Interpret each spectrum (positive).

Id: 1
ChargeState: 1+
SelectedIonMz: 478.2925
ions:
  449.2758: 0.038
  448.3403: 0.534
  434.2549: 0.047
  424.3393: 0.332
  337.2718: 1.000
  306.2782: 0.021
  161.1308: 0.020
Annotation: [M+H]+ of LPE 18:2, C23H44NO7P (rule-based lipid annotation). It comes off at 76 s.
Annotated peaks: 337.2718 C21H37O3+

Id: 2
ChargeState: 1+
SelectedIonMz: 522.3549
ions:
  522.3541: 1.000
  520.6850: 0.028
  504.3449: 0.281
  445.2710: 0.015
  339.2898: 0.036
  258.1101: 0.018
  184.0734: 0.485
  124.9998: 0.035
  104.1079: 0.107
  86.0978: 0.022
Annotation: Level 3: LPC 18:1 | C26H52NO7P | [M+H]+. It comes off at 109 s.
Annotated peaks: 86.0978 C5H12N+ | 104.1079 C5H14NO+ | 124.9998 C2H6O4P+ | 184.0734 C5H15NO4P+ | 339.2898 C21H39O3+ | 504.3449 C26H51NO6P+ loss of H2O | 522.3541 precursor

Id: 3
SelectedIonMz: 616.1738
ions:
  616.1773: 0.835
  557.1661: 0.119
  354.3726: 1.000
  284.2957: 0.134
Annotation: Unassigned. It comes off at 303 s.

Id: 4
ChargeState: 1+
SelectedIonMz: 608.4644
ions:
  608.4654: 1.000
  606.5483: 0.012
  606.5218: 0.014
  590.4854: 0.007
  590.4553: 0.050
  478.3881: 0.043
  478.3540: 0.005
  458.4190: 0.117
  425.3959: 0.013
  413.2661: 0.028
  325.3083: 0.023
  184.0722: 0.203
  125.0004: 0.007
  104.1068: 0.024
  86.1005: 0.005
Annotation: Lipid: LPC 24:0 (C32H66NO7P, [M+H]+). The spectrum gives chain length, not branching or attachment site. It comes off at 311 s.
Annotated peaks: 104.1068 C5H14NO+ | 184.0722 C5H15NO4P+ | 325.3083 C21H41O2+ | 413.2661 C19H42O7P+ | 425.3959 C27H53O3+ | 458.4190 C27H56NO4+ | 478.3881 C29H52NO4+ | 590.4553 C32H65NO6P+ loss of H2O | 608.4654 precursor

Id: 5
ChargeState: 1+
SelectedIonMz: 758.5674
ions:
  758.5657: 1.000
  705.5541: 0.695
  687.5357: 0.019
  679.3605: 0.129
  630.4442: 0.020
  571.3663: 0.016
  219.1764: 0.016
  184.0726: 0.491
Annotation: Lipid: PC 34:2 (C42H80NO8P, [M+H]+). It comes off at 316 s.
Annotated peaks: 184.0726 C5H15NO4P+ | 758.5657 precursor

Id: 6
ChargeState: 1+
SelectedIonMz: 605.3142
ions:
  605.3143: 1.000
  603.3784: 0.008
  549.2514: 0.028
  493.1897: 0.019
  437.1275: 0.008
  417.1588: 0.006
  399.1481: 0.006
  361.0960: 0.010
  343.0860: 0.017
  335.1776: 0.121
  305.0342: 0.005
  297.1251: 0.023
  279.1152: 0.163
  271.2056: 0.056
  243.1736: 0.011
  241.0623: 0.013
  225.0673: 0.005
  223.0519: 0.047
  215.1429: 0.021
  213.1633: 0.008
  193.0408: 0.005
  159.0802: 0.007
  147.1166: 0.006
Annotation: Level 2: Bis (2,4-di-tert-butylphenyl) pentaerythritol diphosphite | C33H50O6P2 | [M+H]+ | C(C)(C)(C)c1cc(C(C)(C)C)ccc1OP1OCC2(COP(Oc3ccc(C(C)(C)C)cc3C(C)(C)C)OC2)CO1. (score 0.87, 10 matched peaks). It comes off at 448 s.
Annotated peaks: 159.0802 C11H11O+ | 213.1633 C16H21+ | 215.1429 C15H19O+ | 223.0519 C11H12O3P+ | 243.1736 C17H23O+ | 271.2056 C19H27O+ | 335.1776 C19H28O3P+ | 605.3143 precursor

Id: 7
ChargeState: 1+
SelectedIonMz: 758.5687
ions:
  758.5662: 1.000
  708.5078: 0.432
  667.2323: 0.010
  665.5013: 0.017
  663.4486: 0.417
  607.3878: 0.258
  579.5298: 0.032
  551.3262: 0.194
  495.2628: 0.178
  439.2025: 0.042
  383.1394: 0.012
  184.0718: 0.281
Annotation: Fragments are those of a phosphatidylcholine. Mass fits PC 34:2, C42H80NO8P, as [M+H]+. It comes off at 462 s.
Annotated peaks: 184.0718 C5H15NO4P+ | 758.5662 precursor

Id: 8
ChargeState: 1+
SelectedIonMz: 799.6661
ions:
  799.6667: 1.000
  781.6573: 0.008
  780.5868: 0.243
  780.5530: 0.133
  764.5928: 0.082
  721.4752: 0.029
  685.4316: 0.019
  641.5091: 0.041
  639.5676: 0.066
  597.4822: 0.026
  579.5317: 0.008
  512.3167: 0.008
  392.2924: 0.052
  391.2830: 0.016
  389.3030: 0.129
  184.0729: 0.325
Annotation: SM 41:2;O2, C46H91N2O6P, [M+H]+; sphingomyelin by its class-specific fragments. It comes off at 465 s.
Annotated peaks: 184.0729 C5H15NO4P+ | 799.6667 precursor

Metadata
Organism: Mus musculus
Material: plasma
Time: 10 months
Treatment: maternal control diet plus BPA
Data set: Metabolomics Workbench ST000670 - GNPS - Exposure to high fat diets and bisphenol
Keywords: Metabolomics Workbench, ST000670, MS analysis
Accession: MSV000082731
